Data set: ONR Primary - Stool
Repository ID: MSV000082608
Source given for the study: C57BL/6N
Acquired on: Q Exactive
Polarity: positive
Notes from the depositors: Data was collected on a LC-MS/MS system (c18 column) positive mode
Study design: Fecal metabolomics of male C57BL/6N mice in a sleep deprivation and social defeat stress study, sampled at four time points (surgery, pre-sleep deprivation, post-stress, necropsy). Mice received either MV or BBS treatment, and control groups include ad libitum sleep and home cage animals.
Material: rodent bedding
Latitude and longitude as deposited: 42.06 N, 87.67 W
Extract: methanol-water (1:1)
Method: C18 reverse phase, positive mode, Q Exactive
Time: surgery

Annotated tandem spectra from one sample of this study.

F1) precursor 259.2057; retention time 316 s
259.2053|10000 C18H27O+ precursor
241.1950|3523 C18H25+
213.1638|3950 C16H21+
199.1486|1648 C15H19+
187.1482|2883 C14H19+
185.1326|2173 C14H17+
173.1326|5996 C13H17+
171.1168|2288 C13H15+
161.1327|1934 C12H17+
159.1168|4148 C12H15+
157.1013|2554 C12H13+
147.1168|1924 C11H15+
145.1013|3608 C11H13+
133.1012|1807 C10H13+
131.0855|2878 C10H11+
119.0855|1921 C9H11+
105.0699|3220 C8H9+
95.0857|1599 C7H11+
Best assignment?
The ion is C18H27O+.

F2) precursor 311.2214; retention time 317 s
311.2203|5410 C18H31O4+ precursor
293.2108|6870 C18H29O3+
275.2001|5698 C18H27O2+
133.1011|3596 C10H13+
121.1012|3813 C9H13+
119.0855|4734 C9H11+
109.1013|6138 C8H13+
107.0855|5234 C8H11+
99.0805|3926 C6H11O+
95.0856|10000 C7H11+
93.0700|8564 C7H9+
91.0542|4028 C7H7+
81.0701|5674 C6H9+
79.0543|5132 C6H7+
71.0859|3821 C5H11+
67.0547|5679 C5H7+
57.0704|4390 C4H9+
55.0547|3923 C4H7+
Best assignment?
The ion is C18H31O4+.

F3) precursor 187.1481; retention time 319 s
187.1482|10000 C14H19+ precursor
169.1016|608
160.0855|320
159.1172|2812 C12H15+
159.0804|1351
145.1011|3640 C11H13+
145.0648|467
144.0930|312
131.0856|3059 C10H11+
119.0852|485 C9H11+
117.0697|1454 C9H9+
105.0700|583 C8H9+
95.0854|526 C7H11+
93.0698|380 C7H9+
91.0545|283 C7H7+
88.0215|2209
81.0700|413 C6H9+
57.0703|259 C4H9+
Annotation?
The ion is C14H19+.

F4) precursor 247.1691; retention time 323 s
247.1693|2637 C16H23O2+ precursor
229.1586|434 C16H21O+
202.1671|659
201.1638|10000 C15H21+
173.1328|337
167.1066|504 C10H15O2+
159.1169|845 C12H15+
145.1012|2443 C11H13+
139.1118|537 C9H15O+
133.1012|317
131.0856|361
121.1012|1153 C9H13+
119.0856|453 C9H11+
107.0856|489 C8H11+
105.0700|474 C8H9+
95.0856|350
93.0699|2800 C7H9+
81.0701|682 C6H9+
Which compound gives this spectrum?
Ion C16H23O2+, likely [M+H]+ of C16H22O2; structure open.

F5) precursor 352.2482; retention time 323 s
317.2110|662 C20H29O3+
272.2086|921
271.2054|10000 C19H27O+
253.1950|1197 C19H25+
227.1798|576 C17H23+
211.0945|322
173.1333|397
159.1167|356
147.1170|608 C11H15+
95.0854|360
81.0700|359
What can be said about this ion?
Ion C20H34NO4+, likely [M+NH4]+ of C20H30O4; structure open.
Possible structures for C20H30O4 [M+NH4]+ (probability): CC12CCC3(C1)C(=O)CC1C(C)(C(=O)O)CCCC1(C)C3C(O)C2, p=0.06; CC12CCOC1C1C(=O)CC3C(C)(C(=O)O)CCCC3(C)C1CC2, p=0.05; something else, p=0.89

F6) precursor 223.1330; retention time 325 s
223.1326|10000 C13H19O3+ precursor
189.0854|236
181.1000|300
180.0801|229
177.1277|337 C12H17O+
171.0750|239
163.1109|223 C11H15O+
155.9750|242
131.0854|616 C10H11+
109.1011|645 C8H13+
107.0854|532 C8H11+
95.0854|1050 C7H11+
95.0492|1180 C6H7O+
93.0697|684 C7H9+
81.0700|933 C6H9+
79.0543|338 C6H7+
71.0858|250 C5H11+
67.0546|624 C5H7+
What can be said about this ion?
The ion is C13H19O3+.

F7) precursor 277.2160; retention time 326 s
277.2159|10000 C18H29O2+ precursor
259.2056|1075 C18H27O+
149.1326|2131 C11H17+
147.1168|1423 C11H15+
135.1168|3467 C10H15+
133.1011|1525 C10H13+
121.1012|2737 C9H13+
119.0856|1499 C9H11+
109.1012|1428 C8H13+
107.0855|3494 C8H11+
105.0699|1379 C8H9+
95.0855|2236 C7H11+
93.0699|4583 C7H9+
91.0542|1069 C7H7+
81.0700|3081 C6H9+
79.0544|2181 C6H7+
69.0702|1196 C5H9+
67.0546|2534 C5H7+
Annotation?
The ion is C18H29O2+.

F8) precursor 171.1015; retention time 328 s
156.0934|1076
148.9772|2681
143.0854|2272
130.9664|1478
129.0698|1522
125.0961|2812 C8H13O+
107.0856|2786 C8H11+
97.1012|8438 C7H13+
93.0700|1225 C7H9+
89.0710|3667
88.9527|948
83.0857|5703 C6H11+
81.0700|1840 C6H9+
79.0544|2947 C6H7+
72.0447|2428
69.0702|1727 C5H9+
67.0546|1533 C5H7+
55.0548|10000 C4H7+
What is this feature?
The ion is C9H15O3+. Class: Lactones.

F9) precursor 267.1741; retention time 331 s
267.1743|6426 C19H23O+ precursor
227.1068|1320
226.1307|614
225.1275|10000 C16H17O+
224.1199|1752 C16H16O+•
210.1040|429
209.0970|462 C15H13O+
207.1169|1285 C16H15+
197.1323|1052 C15H17+
197.0960|1095 C14H13O+
195.0806|405 C14H11O+
183.0808|444 C13H11O+
181.1012|363
155.0856|1245 C12H11+
109.1014|366
95.0856|683 C7H11+
81.0701|798 C6H9+
69.0702|396
Which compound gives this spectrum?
The ion is C19H23O+.

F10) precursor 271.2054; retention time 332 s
271.2054|10000 C19H27O+ precursor
253.1950|4417 C19H25+
213.1638|1917 C16H21+
211.1482|3882 C16H19+
197.1324|3826 C15H17+
185.1325|2593 C14H17+
183.1174|1556 C14H15+
173.1325|2991 C13H17+
171.1169|4631 C13H15+
169.1010|1823 C13H13+
159.1169|6079 C12H15+
155.0856|3354 C12H11+
147.1171|1801 C11H15+
145.1012|1525 C11H13+
131.0858|1731 C10H11+
117.0697|2015 C9H9+
109.1014|1477 C8H13+
85.0649|1896 C5H9O+
Annotation?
The ion is C19H27O+.

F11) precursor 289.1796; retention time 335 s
289.1794|10000 C18H25O3+ precursor
257.1535|858 C17H21O2+
229.1588|8306 C16H21O+
215.1434|739 C15H19O+
211.1485|692 C16H19+
173.0962|2656 C12H13O+
159.0805|2250 C11H11O+
147.0804|8262 C10H11O+
135.0803|717 C9H11O+
133.0648|1840 C9H9O+
109.1012|1422 C8H13+
109.0650|757 C7H9O+
107.0854|919 C8H11+
107.0492|862 C7H7O+
106.0861|738
97.0648|980 C6H9O+
95.0856|1006 C7H11+
81.0700|709 C6H9+
Annotation?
Ion C18H25O3+, likely [M+H]+ of C18H24O3; structure open.
Possible structures for C18H24O3 [M+H]+ (probability): COC(=O)C1(C)CCCC2(C)c3cc(O)ccc3CCC12, p=0.14; COC(=O)C1(C)CCCC2(C)c3ccc(O)cc3CCC12, p=0.05; COC(=O)C1(C)CCC2c3ccc(O)cc3CCC2C1C, p=0.04; something else, p=0.77

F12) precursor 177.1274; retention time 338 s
177.1275|10000 C12H17O+ precursor
159.1169|2539 C12H15+
149.1327|1035 C11H17+
149.0964|696 C10H13O+
149.0598|575
145.0284|1665
135.1167|735 C10H15+
133.1009|1451 C10H13+
131.0854|1733 C10H11+
121.1013|1061 C9H13+
117.0699|1060 C9H9+
117.0334|654
107.0856|1199 C8H11+
93.0700|2031 C7H9+
91.0543|1091 C7H7+
81.0700|1101 C6H9+
79.0545|1099 C6H7+
67.0546|853 C5H7+
What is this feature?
The ion is C12H17O+.

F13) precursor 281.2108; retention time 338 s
281.2112|10000 C17H29O3+ precursor
263.2005|6875 C17H27O2+
151.1118|4697 C10H15O+
137.0963|1799 C9H13O+
109.1012|2759 C8H13+
107.0856|1241 C8H11+
99.0804|2908 C6H11O+
97.1013|944 C7H13+
95.0856|2812 C7H11+
95.0492|1510 C6H7O+
93.0699|2000 C7H9+
81.0701|3308 C6H9+
81.0337|970 C5H5O+
79.0544|1458 C6H7+
71.0858|4302 C5H11+
69.0702|1110 C5H9+
67.0546|3152 C5H7+
55.0547|1403 C4H7+
Identity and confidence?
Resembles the [M+H]+ spectrum of FA 18:3;O (m/z 295.2268); the precursor differs by -CH2. So [M+H]+ of C17H28O3. Probably one CH2 fewer (demethylated form or lower homolog); the site is not known. Treat the relationship as a lead only.

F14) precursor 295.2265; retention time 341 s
295.2262|10000 C18H31O3+ precursor
277.2159|5039 C18H29O2+
179.1431|5449 C12H19O+
147.1169|1453 C11H15+
133.1011|1665 C10H13+
127.1117|1428 C8H15O+
121.1011|1541 C9H13+
109.1012|1757 C8H13+
107.0855|1482 C8H11+
95.0855|2734 C7H11+
95.0491|1749 C6H7O+
93.0699|2737 C7H9+
83.0857|1860 C6H11+
81.0700|3369 C6H9+
79.0544|1509 C6H7+
69.0702|1603 C5H9+
67.0546|2896 C5H7+
57.0704|3623 C4H9+
What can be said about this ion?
Ion C18H31O3+, likely [M+H]+ of C18H30O3; structure open.

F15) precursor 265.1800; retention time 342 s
265.1786|9854 C16H25O3+ precursor
205.1584|956 C14H21O+
159.1170|974 C12H15+
149.1327|1155 C11H17+
137.1331|1372 C10H17+
135.1167|2683 C10H15+
123.1170|4050 C9H15+
121.1010|5000 C9H13+
109.1011|3508 C8H13+
107.0855|3311 C8H11+
97.0648|3838 C6H9O+
95.0856|9346 C7H11+
93.0699|2747 C7H9+
81.0700|10000 C6H9+
79.0544|1438 C6H7+
71.0860|1224 C5H11+
69.0701|1277 C5H9+
67.0546|8940 C5H7+
Annotation?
The ion is C16H25O3+.

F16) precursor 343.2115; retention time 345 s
325.2000|2231 C18H29O5+
315.1586|770
189.1123|3928 C9H17O4+
171.1021|906 C9H15O3+
155.1067|4167 C9H15O2+
137.0961|3855 C9H13O+
133.1012|553 C10H13+
125.0960|3511 C8H13O+
119.0858|861 C9H11+
109.1012|10000 C8H13+
107.0856|773 C8H11+
97.1013|2056 C7H13+
95.0856|8477 C7H11+
93.0699|2118 C7H9+
83.0856|772 C6H11+
81.0700|717 C6H9+
69.0337|572 C4H5O+
67.0546|3572 C5H7+
Annotation?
The ion is C18H31O6+.

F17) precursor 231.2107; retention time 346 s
231.2109|9141 C17H27+ precursor
185.1323|1053
171.1167|2874
161.1321|1165 C12H17+
161.0955|1105
149.1316|961 C11H17+
147.1165|2893 C11H15+
143.0859|944
135.1162|1048 C10H15+
133.1011|6689 C10H13+
119.0856|10000 C9H11+
109.1013|1120 C8H13+
105.0697|2676 C8H9+
95.0856|2764 C7H11+
93.0700|1479 C7H9+
91.0542|4746 C7H7+
81.0702|1021 C6H9+
67.0546|1050 C5H7+
Identity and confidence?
The ion is C17H27+.
Possible structures (probability): CC=CC=CC#CCC=CCCCCCCC as [M+H]+ (in silico), p=0.06; 2,6-ditert-butyl-4-propan-2-ylphenol, CC(C)c1cc(C(C)(C)C)c(O)c(C(C)(C)C)c1 as [M+H-H2O]+, p=0.04; something else, p=0.90

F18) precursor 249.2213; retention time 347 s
249.2213|4551 C17H29O+ precursor
231.2106|2864 C17H27+
161.1321|683 C12H17+
147.1167|796 C11H15+
141.1274|6196 C9H17O+
133.1012|2201 C10H13+
123.1169|1879 C9H15+
121.1010|838 C9H13+
119.0856|3777 C9H11+
109.1012|1042 C8H13+
105.0699|1635 C8H9+
95.0854|2137 C7H11+
93.0700|10000 C7H9+
91.0543|5034 C7H7+
81.0701|5063 C6H9+
71.0859|6675 C5H11+
67.0546|2423 C5H7+
57.0704|5303 C4H9+
Identity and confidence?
The ion is C17H29O+.

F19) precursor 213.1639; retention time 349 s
213.1637|10000 C16H21+ precursor
171.1170|2629 C13H15+
171.0804|1494
157.1012|5962 C12H13+
156.0891|1234
149.9404|2627
143.0856|4087 C11H11+
135.0441|667
131.0856|6011 C10H11+
129.0697|2231 C10H9+
117.0700|3699 C9H9+
109.1012|3142 C8H13+
105.0699|669 C8H9+
97.1013|1028 C7H13+
95.0855|1866 C7H11+
91.0543|2532 C7H7+
83.0856|1438 C6H11+
81.0701|1653 C6H9+
Best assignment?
The ion is C16H21+.

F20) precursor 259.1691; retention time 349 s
259.1689|8950 C17H23O2+ precursor
241.1948|1831
213.1638|10000 C16H21+
185.1327|2207 C14H17+
173.1326|2432 C13H17+
171.1168|2563 C13H15+
157.1012|4436 C12H13+
147.1165|1722 C11H15+
145.1007|1967 C11H13+
143.0853|2749 C11H11+
133.1010|1711 C10H13+
131.0855|7886 C10H11+
117.0700|3369 C9H9+
109.1011|3772 C8H13+
105.0699|4580 C8H9+
95.0855|2250 C7H11+
91.0541|4561 C7H7+
81.0700|5762 C6H9+
Which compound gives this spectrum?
The ion is C17H23O2+.

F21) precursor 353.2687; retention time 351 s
261.2212|10000 C18H29O+
243.2108|4307 C18H27+
173.1323|3525 C13H17+
163.1484|2732 C12H19+
159.1166|2190 C12H15+
149.1325|4119 C11H17+
135.1167|4595 C10H15+
133.1015|2279 C10H13+
131.0856|3003 C10H11+
123.1167|2494 C9H15+
121.1012|4966 C9H13+
109.1012|5527 C8H13+
107.0855|5498 C8H11+
95.0855|8613 C7H11+
93.0700|5190 C7H9+
81.0700|9927 C6H9+
79.0544|2900 C6H7+
67.0545|6587 C5H7+
What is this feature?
Lipid MG 18:3 (C21H36O4, [M+H]+); chains and positions are not fixed.

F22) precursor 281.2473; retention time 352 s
245.2257|2766 C18H29+
147.1167|1998 C11H15+
133.1012|2710 C10H13+
123.1170|2208 C9H15+
121.1014|2046 C9H13+
119.0854|2578 C9H11+
109.1013|5845 C8H13+
97.1012|5801 C7H13+
95.0855|7988 C7H11+
93.0699|2915 C7H9+
85.1013|1932 C6H13+
83.0857|6509 C6H11+
81.0701|10000 C6H9+
71.0859|5342 C5H11+
69.0702|7236 C5H9+
67.0546|5205 C5H7+
57.0704|5264 C4H9+
55.0547|3098 C4H7+
What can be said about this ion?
The ion is C18H33O2+.

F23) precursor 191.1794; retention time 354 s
191.1794|10000 C14H23+ precursor
173.0966|1682
149.1323|2228 C11H17+
145.1014|2310
135.1167|9336 C10H15+
133.0649|1260
131.0860|2388
121.1012|6406 C9H13+
109.1012|3157 C8H13+
107.0857|6631 C8H11+
105.0703|1581 C8H9+
95.0856|4978 C7H11+
93.0700|5508 C7H9+
81.0700|2195 C6H9+
79.0546|1176 C6H7+
69.0705|1359 C5H9+
67.0548|1174 C5H7+
55.0549|1309 C4H7+
What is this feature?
The ion is C14H23+.

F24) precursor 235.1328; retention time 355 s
235.1327|9233 C14H19O3+ precursor
217.1949|872
217.1229|1750 C14H17O2+
175.0754|3057 C11H11O2+
165.0547|2175 C9H9O3+
163.0750|1699 C10H11O2+
161.0597|6812 C10H9O2+
151.0390|1343 C8H7O3+
149.0598|3589 C9H9O2+
137.0595|1473 C8H9O2+
123.0440|10000 C7H7O2+
121.1014|807 C9H13+
105.0698|650 C8H9+
95.0855|1127 C7H11+
93.0699|882 C7H9+
81.0701|673 C6H9+
69.0702|1914 C5H9+
55.0547|762 C4H7+
Which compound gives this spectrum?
The ion is C14H19O3+.

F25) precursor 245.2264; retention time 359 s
245.2265|10000 C18H29+ precursor
199.1484|1866
189.1639|1599 C14H21+
175.1481|1812 C13H19+
161.1325|3374 C12H17+
147.1166|3369 C11H15+
135.1167|1509 C10H15+
133.1012|3611 C10H13+
121.1014|1626 C9H13+
119.0856|3738 C9H11+
109.1013|1689 C8H13+
107.0856|1434 C8H11+
105.0699|2482 C8H9+
95.0857|2428 C7H11+
93.0699|1593 C7H9+
91.0542|2257 C7H7+
81.0701|2266 C6H9+
67.0546|1384 C5H7+
Best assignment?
The ion is C18H29+.

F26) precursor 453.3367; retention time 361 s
453.3386|10000 C30H45O3+ precursor
435.3251|2498 C30H43O2+
369.2439|704
337.1794|1102
147.1168|954 C11H15+
133.1012|673 C10H13+
125.0954|822 C8H13O+
123.1167|931 C9H15+
119.0857|1161 C9H11+
109.1012|2849 C8H13+
107.0855|2903 C8H11+
105.0703|847 C8H9+
95.0856|2474 C7H11+
93.0702|1123 C7H9+
83.0857|791 C6H11+
81.0701|2581 C6H9+
71.0860|688 C5H11+
69.0703|988 C5H9+
What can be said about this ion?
The ion is C30H45O3+.

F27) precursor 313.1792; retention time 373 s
313.1789|8652 C20H25O3+ precursor
285.1848|5679 C19H25O2+
267.1742|9717 C19H23O+
253.1951|1190
249.1633|1312 C19H21+
239.1793|1721 C18H23+
239.1429|994 C17H19O+
225.1281|1129 C16H17O+
213.1281|884 C15H17O+
211.1119|2505 C15H15O+
203.1067|948 C13H15O2+
197.1329|1187 C15H17+
197.0961|1109 C14H13O+
186.1003|861
185.0961|10000 C13H13O+
159.0805|2759 C11H11O+
145.1013|2837 C11H13+
95.0855|1534 C7H11+
What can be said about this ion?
The ion is C20H25O3+.

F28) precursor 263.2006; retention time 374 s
263.2007|6895 C17H27O2+ precursor
217.1585|1235 C15H21O+
165.0913|10000 C10H13O2+
151.1116|1090 C10H15O+
147.1167|1092 C11H15+
135.1166|941 C10H15+
133.1013|1823 C10H13+
121.1010|1930 C9H13+
119.0856|1102 C9H11+
109.1013|4565 C8H13+
107.0855|2358 C8H11+
105.0699|937 C8H9+
95.0856|4531 C7H11+
93.0700|2175 C7H9+
81.0700|4026 C6H9+
69.0703|1041 C5H9+
67.0547|2527 C5H7+
57.0703|999 C4H9+
Best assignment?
The ion is C17H27O2+.

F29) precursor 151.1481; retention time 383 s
133.1012|2094
128.0195|856
123.1167|935 C9H15+
123.0806|2304
110.0715|881
109.1011|2520 C8H13+
109.0763|1003
107.0856|1235 C8H11+
105.0698|2599
95.0855|10000 C7H11+
95.0493|2488
93.0701|1273 C7H9+
91.0545|1589
81.0701|8203 C6H9+
81.0336|2290
79.0546|1709 C6H7+
69.0703|851 C5H9+
67.0546|6496 C5H7+
Which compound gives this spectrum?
The ion is C11H19+.
Possible structures for C11H20O [M+H-H2O]+ (probability): CC=CC=CC(O)CCCCC (in silico), p=0.04; undeca-1,3-dien-5-ol, C=CC=CC(O)CCCCCC, p=0.04; something else, p=0.92
